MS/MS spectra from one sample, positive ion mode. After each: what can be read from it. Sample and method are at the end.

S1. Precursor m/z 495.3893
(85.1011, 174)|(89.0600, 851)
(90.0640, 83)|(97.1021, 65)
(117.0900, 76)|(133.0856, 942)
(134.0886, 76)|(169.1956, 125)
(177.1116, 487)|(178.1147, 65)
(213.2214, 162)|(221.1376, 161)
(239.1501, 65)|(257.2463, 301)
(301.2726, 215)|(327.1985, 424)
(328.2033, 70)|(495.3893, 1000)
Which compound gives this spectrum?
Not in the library, but it fragments like Laureth-5 (CCCCCCCCCCCCOCCOCCOCCOCCOCCO) offset by +88.0524 = +C4H8O2. So [M+H]+ of C26H54O8. Treat the relationship as a lead only. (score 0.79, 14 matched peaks). Observed at 6.4 min.
Assigned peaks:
- 85.1011 = C6H13+
- 89.0600 = C4H9O2+
- 117.0900 = C6H13O2+
- 133.0856 = C6H13O3+
- 169.1956 = C12H25+
- 177.1116 = C8H17O4+
- 221.1376 = C10H21O5+
- 257.2463 = C16H33O2+
- 495.3893 = precursor

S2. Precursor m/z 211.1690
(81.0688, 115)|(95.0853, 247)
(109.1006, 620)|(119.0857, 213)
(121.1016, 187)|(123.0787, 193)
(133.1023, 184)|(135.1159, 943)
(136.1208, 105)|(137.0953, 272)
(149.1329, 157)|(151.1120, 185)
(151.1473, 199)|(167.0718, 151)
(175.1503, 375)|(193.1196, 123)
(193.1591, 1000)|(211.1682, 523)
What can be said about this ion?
The ion is C13H23O2+. Possibly formed in the source. Observed at 3.0 min.
Assigned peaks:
- 81.0688 = C6H9+ (loss of C7H14O2)
- 95.0853 = C7H11+ (loss of C6H12O2)
- 109.1006 = C8H13+ (loss of C5H10O2)
- 121.1016 = C9H13+ (loss of C4H10O2)
- 135.1159 = C10H15+ (loss of C3H8O2)
- 137.0953 = C9H13O+ (loss of C4H10O)
- 149.1329 = C11H17+ (loss of C2H6O2)
- 151.1120 = C10H15O+ (loss of C3H8O)
- 151.1473 = C11H19+ (loss of C2H4O2)
- 193.1591 = C13H21O+ (loss of H2O)
- 211.1682 = precursor

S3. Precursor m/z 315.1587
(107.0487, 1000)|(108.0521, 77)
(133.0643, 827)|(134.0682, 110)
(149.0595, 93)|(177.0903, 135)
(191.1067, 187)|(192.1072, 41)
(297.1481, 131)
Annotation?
[M+H]+ of C19H22O4. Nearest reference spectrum Platyphyllonol, C(Cc1ccc(O)cc1)C(O)CC(=O)CCc1ccc(O)cc1; the fit is partial, so an isomer is as likely. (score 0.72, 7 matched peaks). Observed at 3.1 min.
Assigned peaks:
- 107.0487 = C7H7O+
- 133.0643 = C9H9O+ (loss of C10H14O3)

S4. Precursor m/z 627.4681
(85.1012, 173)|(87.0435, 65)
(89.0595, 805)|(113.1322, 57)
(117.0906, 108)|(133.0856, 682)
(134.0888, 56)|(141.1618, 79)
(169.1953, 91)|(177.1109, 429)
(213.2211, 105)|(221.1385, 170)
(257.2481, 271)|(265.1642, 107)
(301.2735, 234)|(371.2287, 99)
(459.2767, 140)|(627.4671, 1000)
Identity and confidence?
Ion C32H67O11+, likely [M+H]+ of C32H66O11; structure open. Observed at 6.4 min.
Structure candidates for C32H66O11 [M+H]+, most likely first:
- CCCCCCCCCCCCOCCOCCOCCOCCOCCOCCOCCOCCOCCOCCO: 46%
- other: 54%
Assigned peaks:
- 85.1012 = C6H13+
- 87.0435 = C4H7O2+
- 89.0595 = C4H9O2+
- 113.1322 = C8H17+
- 117.0906 = C6H13O2+
- 133.0856 = C6H13O3+
- 169.1953 = C12H25+
- 177.1109 = C8H17O4+
- 213.2211 = C14H29O+
- 221.1385 = C10H21O5+
- 257.2481 = C16H33O2+
- 265.1642 = C12H25O6+
- 301.2735 = C18H37O3+
- 627.4671 = precursor

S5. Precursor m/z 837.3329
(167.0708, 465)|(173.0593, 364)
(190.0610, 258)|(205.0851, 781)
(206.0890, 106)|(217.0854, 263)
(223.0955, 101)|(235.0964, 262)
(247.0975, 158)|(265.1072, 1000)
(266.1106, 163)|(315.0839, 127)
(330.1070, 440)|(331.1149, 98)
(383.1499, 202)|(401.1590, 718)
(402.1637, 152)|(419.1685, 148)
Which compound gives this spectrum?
The ion is C44H53O16+. Observed at 2.9 min.
Assigned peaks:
- 167.0708 = C9H11O3+
- 173.0593 = C11H9O2+
- 205.0851 = C12H13O3+
- 217.0854 = C13H13O3+
- 223.0955 = C12H15O4+
- 235.0964 = C13H15O4+
- 265.1072 = C14H17O5+
- 383.1499 = C22H23O6+
- 401.1590 = C22H25O7+
- 419.1685 = C22H27O8+

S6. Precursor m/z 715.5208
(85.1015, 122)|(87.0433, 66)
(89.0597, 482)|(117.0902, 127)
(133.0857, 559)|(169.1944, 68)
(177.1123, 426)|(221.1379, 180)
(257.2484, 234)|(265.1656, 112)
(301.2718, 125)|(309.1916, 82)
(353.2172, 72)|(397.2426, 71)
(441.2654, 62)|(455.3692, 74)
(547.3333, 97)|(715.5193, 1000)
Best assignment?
Ion C36H75O13+, likely [M+H]+ of C36H74O13; structure open. Observed at 6.4 min.
Structure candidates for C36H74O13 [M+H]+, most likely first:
- CCCCCCCCCCCCOCCOCCOCCOCCOCCOCCOCCOCCOCCOCCOCCOCCO: 30%
- other: 70%
Assigned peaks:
- 85.1015 = C6H13+
- 87.0433 = C4H7O2+
- 89.0597 = C4H9O2+
- 117.0902 = C6H13O2+
- 133.0857 = C6H13O3+
- 169.1944 = C12H25+
- 177.1123 = C8H17O4+
- 221.1379 = C10H21O5+
- 301.2718 = C18H37O3+
- 309.1916 = C14H29O7+
- 353.2172 = C16H33O8+
- 397.2426 = C18H37O9+
- 547.3333 = C24H51O13+ (loss of C12H24)
- 715.5193 = precursor

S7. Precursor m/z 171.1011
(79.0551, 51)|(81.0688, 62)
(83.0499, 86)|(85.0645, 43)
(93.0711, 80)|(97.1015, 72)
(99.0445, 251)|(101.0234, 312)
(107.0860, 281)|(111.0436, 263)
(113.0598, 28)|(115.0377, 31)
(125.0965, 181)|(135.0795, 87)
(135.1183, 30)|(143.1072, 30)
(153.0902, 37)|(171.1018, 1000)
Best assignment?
The ion is C9H15O3+. Observed at 3.8 min.
Assigned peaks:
- 81.0688 = C6H9+ (loss of C3H6O3)
- 83.0499 = C5H7O+ (loss of C4H8O2)
- 85.0645 = C5H9O+ (loss of C4H6O2)
- 97.1015 = C7H13+ (loss of C2H2O3)
- 99.0445 = C5H7O2+ (loss of C4H8O)
- 101.0234 = C4H5O3+ (loss of C5H10)
- 107.0860 = C8H11+ (loss of CH2O2 + H2O)
- 111.0436 = C6H7O2+ (loss of C3H8O)
- 113.0598 = C6H9O2+ (loss of C3H6O)
- 125.0965 = C8H13O+ (loss of CH2O2)
- 135.0795 = C9H11O+ (loss of 2 H2O)
- 143.1072 = C8H15O2+ (loss of CO)
- 153.0902 = C9H13O2+ (loss of H2O)
- 171.1018 = precursor

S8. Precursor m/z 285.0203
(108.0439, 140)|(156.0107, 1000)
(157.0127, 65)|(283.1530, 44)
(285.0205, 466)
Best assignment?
C10H9ClN4O2S, seen as [M+H]+; assigned to Sulfachloropyridazine, Nc1ccc(S(=O)(=O)Nc2ccc(Cl)nn2)cc1. Observed at 2.5 min.
Structure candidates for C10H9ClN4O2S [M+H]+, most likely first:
- Sulfachloropyridazine, Nc1ccc(S(=O)(=O)Nc2ccc(Cl)nn2)cc1: 91%
- Sulfaclozine, Nc1ccc(S(=O)(=O)Nc2cncc(Cl)n2)cc1: 4%
- other: 5%
Assigned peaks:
- 108.0439 = C6H6NO+ (loss of C4H4ClN3OS)
- 156.0107 = C6H6NO2S+ (piece *S(=O)(=O)c1ccc(N)cc1)
- 285.0205 = precursor

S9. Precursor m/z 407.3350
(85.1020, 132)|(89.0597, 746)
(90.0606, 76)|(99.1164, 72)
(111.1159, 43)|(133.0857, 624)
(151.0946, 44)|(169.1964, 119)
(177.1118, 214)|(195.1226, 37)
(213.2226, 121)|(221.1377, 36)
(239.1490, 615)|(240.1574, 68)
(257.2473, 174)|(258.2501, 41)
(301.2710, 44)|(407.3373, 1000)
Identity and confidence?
[M+H]+ of C22H46O6. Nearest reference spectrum Laureth-5, CCCCCCCCCCCCOCCOCCOCCOCCOCCO; the fit is partial, so an isomer is as likely. Chain isomers are possible. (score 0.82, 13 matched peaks). Observed at 6.5 min.
Assigned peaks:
- 85.1020 = C6H13+
- 99.1164 = C7H15+
- 111.1159 = C8H15+
- 195.1226 = C8H19O5+
- 239.1490 = C10H23O6+ (loss of C12H24)
- 407.3373 = precursor

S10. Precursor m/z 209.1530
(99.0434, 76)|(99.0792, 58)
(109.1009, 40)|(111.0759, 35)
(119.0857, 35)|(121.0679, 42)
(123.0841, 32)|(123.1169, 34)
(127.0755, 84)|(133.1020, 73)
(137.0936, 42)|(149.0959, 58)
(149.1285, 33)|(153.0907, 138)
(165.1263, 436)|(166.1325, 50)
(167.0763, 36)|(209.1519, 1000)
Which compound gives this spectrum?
The ion is C13H21O2+. Observed at 3.3 min.
Structure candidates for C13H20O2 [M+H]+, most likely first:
- CC1CC=C2C(C)(C)CC(=O)CC2(C)O1: 14%
- CC(C)=CCC1=C(C)C2(CC1)OCCO2: 3%
- other: 83%
Assigned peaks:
- 99.0434 = C5H7O2+ (loss of C8H14)
- 109.1009 = C8H13+ (loss of C5H8O2)
- 119.0857 = C9H11+ (loss of C4H10O2)
- 123.1169 = C9H15+ (loss of C4H6O2)
- 127.0755 = C7H11O2+ (loss of C6H10)
- 149.0959 = C10H13O+ (loss of C3H8O)
- 153.0907 = C9H13O2+ (loss of C4H8)
- 165.1263 = C11H17O+ (loss of C2H4O)
- 209.1519 = precursor

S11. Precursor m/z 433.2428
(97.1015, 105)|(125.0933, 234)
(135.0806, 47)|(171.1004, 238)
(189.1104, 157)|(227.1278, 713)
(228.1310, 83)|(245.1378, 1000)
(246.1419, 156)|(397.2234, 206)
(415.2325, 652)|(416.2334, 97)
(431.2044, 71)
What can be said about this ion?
Ion formula probably C21H37O9+. Observed at 4.1 min.
Assigned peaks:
- 97.1015 = C7H13+
- 135.0806 = C9H11O+
- 171.1004 = C9H15O3+
- 227.1278 = C12H19O4+
- 245.1378 = C12H21O5+ (loss of C9H16O4)
- 415.2325 = C21H35O8+ (loss of H2O)

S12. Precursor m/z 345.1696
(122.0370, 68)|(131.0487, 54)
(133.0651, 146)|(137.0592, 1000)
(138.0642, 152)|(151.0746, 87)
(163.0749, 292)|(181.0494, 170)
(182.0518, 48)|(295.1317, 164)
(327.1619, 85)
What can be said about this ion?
The ion is C20H25O5+. Class: Dibenzylbutane lignans. Observed at 2.8 min.
Assigned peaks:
- 131.0487 = C9H7O+
- 133.0651 = C9H9O+
- 137.0592 = C8H9O2+
- 151.0746 = C9H11O2+ (loss of C11H14O3)
- 163.0749 = C10H11O2+ (loss of C10H14O3)
- 181.0494 = C9H9O4+ (loss of C11H16O)
- 295.1317 = C19H19O3+ (loss of CH6O2)

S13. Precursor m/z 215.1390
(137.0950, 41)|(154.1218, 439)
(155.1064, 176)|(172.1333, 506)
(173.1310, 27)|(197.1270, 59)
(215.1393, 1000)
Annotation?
Ion C10H19N2O3+, likely [M+H]+ of C10H18N2O3; structure open. Observed at 2.4 min.
Structure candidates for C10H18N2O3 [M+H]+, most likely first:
- Dethiobiotin, CC1NC(=O)NC1CCCCCC(=O)O: 38%
- 2-[1-[(carbamoylamino)methyl]cyclohexyl]acetic acid, NC(=O)NCC1(CC(=O)O)CCCCC1: 16%
- other: 46%
Assigned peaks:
- 137.0950 = C9H13O+ (loss of CH6N2O2)
- 154.1218 = C9H16NO+ (loss of CH3NO2)
- 155.1064 = C9H15O2+ (loss of CH4N2O)
- 172.1333 = C9H18NO2+ (loss of HNCO)
- 215.1393 = precursor

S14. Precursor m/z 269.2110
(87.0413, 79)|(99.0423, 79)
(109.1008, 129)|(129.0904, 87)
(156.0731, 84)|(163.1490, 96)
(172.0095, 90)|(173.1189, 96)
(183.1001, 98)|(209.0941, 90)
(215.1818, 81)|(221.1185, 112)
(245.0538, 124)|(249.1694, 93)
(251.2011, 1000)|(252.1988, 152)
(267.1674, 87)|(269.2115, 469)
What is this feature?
The ion is C16H29O3+. Observed at 4.4 min.
Structure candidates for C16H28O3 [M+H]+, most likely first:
- NP45, CC1(C)CCCC2(C)C1CCC(C)(O)C2CC(=O)O: 21%
- other: 79%
Assigned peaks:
- 109.1008 = C8H13+ (loss of C8H16O3)
- 129.0904 = C7H13O2+ (loss of C9H16O)
- 251.2011 = C16H27O2+ (loss of H2O)
- 269.2115 = precursor

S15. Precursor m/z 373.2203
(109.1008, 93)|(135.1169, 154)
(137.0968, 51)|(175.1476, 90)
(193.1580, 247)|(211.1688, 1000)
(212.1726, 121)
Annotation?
The ion is C19H33O7+. Observed at 3.0 min.
Assigned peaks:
- 109.1008 = C8H13+
- 135.1169 = C10H15+
- 175.1476 = C13H19+ (loss of C6H14O7)
- 193.1580 = C13H21O+ (loss of C6H12O6)
- 211.1688 = C13H23O2+ (loss of C6H10O5)

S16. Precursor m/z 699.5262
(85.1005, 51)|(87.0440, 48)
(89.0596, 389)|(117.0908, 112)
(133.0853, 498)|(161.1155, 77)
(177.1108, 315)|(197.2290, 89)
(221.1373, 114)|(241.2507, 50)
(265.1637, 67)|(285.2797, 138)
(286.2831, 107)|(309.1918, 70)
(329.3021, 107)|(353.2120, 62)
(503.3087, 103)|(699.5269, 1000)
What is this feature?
Ion C36H75O12+, likely [M+H]+ of C36H74O12; structure open. Observed at 7.0 min.
Structure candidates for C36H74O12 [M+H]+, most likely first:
- CCCCCCCCCCCCCCOCCOCCOCCOCCOCCOCCOCCOCCOCCOCCOCCO: 47%
- other: 53%
Assigned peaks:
- 85.1005 = C6H13+
- 87.0440 = C4H7O2+
- 89.0596 = C4H9O2+
- 117.0908 = C6H13O2+
- 133.0853 = C6H13O3+
- 177.1108 = C8H17O4+
- 221.1373 = C10H21O5+
- 265.1637 = C12H25O6+
- 353.2120 = C23H29O3+
- 699.5269 = precursor

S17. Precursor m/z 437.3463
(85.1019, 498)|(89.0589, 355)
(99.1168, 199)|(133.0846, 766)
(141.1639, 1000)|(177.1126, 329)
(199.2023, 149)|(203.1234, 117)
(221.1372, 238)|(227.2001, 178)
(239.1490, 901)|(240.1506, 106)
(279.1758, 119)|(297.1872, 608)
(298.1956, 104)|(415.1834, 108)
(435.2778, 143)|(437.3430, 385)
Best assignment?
Ion C23H49O7+, likely [M+H]+ of C23H48O7; structure open. Observed at 6.1 min.
Structure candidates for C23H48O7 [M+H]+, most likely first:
- CCCCCCCCCCOCC(C)OCCOCCOCCOCCOCCO (in silico): 16%
- other: 84%
Assigned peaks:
- 85.1019 = C6H13+
- 89.0589 = C4H9O2+
- 99.1168 = C7H15+
- 141.1639 = C10H21+
- 177.1126 = C8H17O4+
- 221.1372 = C10H21O5+
- 227.2001 = C14H27O2+
- 239.1490 = C10H23O6+ (loss of C13H26O)
- 437.3430 = precursor

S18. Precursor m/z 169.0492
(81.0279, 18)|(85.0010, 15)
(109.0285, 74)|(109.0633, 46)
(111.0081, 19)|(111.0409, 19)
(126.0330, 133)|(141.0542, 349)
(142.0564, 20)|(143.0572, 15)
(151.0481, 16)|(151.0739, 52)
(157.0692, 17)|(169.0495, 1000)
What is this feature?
Ion C8H9O4+, likely [M+H]+ of C8H8O4; structure open. Observed at 1.5 min.
Structure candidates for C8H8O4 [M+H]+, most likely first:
- 2,6-Dimethoxyquinone, COC1=CC(=O)C=C(OC)C1=O: 26%
- 3-methoxy-5-methylcyclohex-5-ene-1,2,4-trione, COC1C(=O)C(=O)C=C(C)C1=O: 8%
- other: 66%
Assigned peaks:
- 109.0285 = C6H5O2+ (loss of C2H4O2)
- 111.0081 = C5H3O3+ (loss of C3H6O)
- 141.0542 = C7H9O3+ (loss of CO)
- 169.0495 = precursor

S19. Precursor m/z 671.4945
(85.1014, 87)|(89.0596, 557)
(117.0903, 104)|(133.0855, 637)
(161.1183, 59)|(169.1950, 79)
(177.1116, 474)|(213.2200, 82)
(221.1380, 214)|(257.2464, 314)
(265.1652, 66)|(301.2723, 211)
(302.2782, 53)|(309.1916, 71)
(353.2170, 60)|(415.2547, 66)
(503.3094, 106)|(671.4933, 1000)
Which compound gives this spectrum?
Ion C34H71O12+, likely [M+H]+ of C34H70O12; structure open. Observed at 6.4 min.
Structure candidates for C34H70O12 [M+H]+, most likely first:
- CCCCCCCCCCCCOCCOCCOCCOCCOCCOCCOCCOCCOCCOCCOCCO: 45%
- other: 55%
Assigned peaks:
- 85.1014 = C6H13+
- 89.0596 = C4H9O2+
- 117.0903 = C6H13O2+
- 133.0855 = C6H13O3+
- 169.1950 = C12H25+
- 177.1116 = C8H17O4+
- 213.2200 = C14H29O+
- 221.1380 = C10H21O5+
- 257.2464 = C16H33O2+
- 265.1652 = C12H25O6+
- 301.2723 = C18H37O3+
- 309.1916 = C14H29O7+
- 353.2170 = C16H33O8+
- 415.2547 = C18H39O10+
- 671.4933 = precursor

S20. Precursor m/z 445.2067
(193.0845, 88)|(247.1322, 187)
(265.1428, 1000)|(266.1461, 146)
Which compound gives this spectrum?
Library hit: CC(C=CC1(O)C2(C)COC1(C)CC(OC1OC(CO)C(O)C(O)C1O)C2)=CC(=O)O; C21H32O10; [M+H]+. Isomers are not excluded. Observed at 2.3 min.
Assigned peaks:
- 247.1322 = C15H19O3+ (loss of C6H14O7)
- 265.1428 = C15H21O4+ (loss of C6H12O6)
